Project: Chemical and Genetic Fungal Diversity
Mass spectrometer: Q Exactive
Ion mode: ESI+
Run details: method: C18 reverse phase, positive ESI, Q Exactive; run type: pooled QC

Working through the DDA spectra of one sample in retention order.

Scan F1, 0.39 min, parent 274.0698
large (over 33%): 274.071 [precursor]
medium (8 to 33%): 228.065 [C13H10NO3+]
small (up to 8%): 229.071	257.080	116.070	167.072	178.041	168.080 [C12H10N+]	130.064 [C9H8N+]	70.065	257.023	230.078	170.060	258.052	174.991	166.097	100.075	212.070	72.081
Annotation: Formula C14H11NO5 ([M+H]+), rings plus double bonds: 10. No structure assigned.

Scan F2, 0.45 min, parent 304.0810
large (over 33%): 244.060 [C13H10NO4+]	304.081 [precursor]	113.059 [C6H9O2+]
medium (8 to 33%): 286.070 [C15H12NO5+]	245.064	86.096
small (up to 8%): 228.065 [C13H10NO3+]	287.074	143.118	258.076 [C14H12NO4+]	137.023	272.055	102.091	110.071	85.065	95.049	139.039	231.052	72.081	229.069	69.033	97.028	157.133	262.953	239.088	127.039	116.070	242.080
Annotation: C15H14NO6+; most likely C15H13NO6 as [M+H]+. No structure assigned.

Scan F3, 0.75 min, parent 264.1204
large (over 33%): 223.093 [C10H16NaO4+]	120.057 [C8H8O+•]	139.039 [C7H7O3+]
medium (8 to 33%): 107.085 [C8H11+]	140.042	222.082	121.028 [C7H5O2+]	73.028 [C3H5O2+]	122.071	264.123 [precursor]	122.032	135.041 [C6H8NaO2+]	81.070 [C6H9+]	107.049 [C7H7O+]	223.069	95.085 [C7H11+]	135.080 [C9H11O+]	123.116 [C9H15+]	163.075 [C10H11O2+]	79.054 [C6H7+]	168.078	109.101 [C8H13+]	67.054 [C5H7+]	219.065	80.026	245.226
small (up to 8%): 203.105	93.070 [C7H9+]
Annotation: Ion formula C12H19NNaO4+; adduct and structure open. Another ion of the same compound would help confirm this.

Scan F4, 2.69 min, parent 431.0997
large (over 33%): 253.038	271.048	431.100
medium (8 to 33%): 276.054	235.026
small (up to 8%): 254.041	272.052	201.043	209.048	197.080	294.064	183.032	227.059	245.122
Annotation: No confident match or formula.

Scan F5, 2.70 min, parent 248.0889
large (over 33%): 248.089 [precursor]
medium (8 to 33%): 106.086 [C4H12NO2+]	203.067 [C10H12NaO3+]
small (up to 8%): 230.078 [C11H13NNaO3+]	204.071	57.070 [C4H9+]	207.099	88.076 [C4H10NO+]	202.085	118.086 [C5H12NO2+]	86.096 [C5H12N+]
Annotation: C11H15NNaO4+; most likely C11H15NO4 as [M+Na]+. No structure assigned.
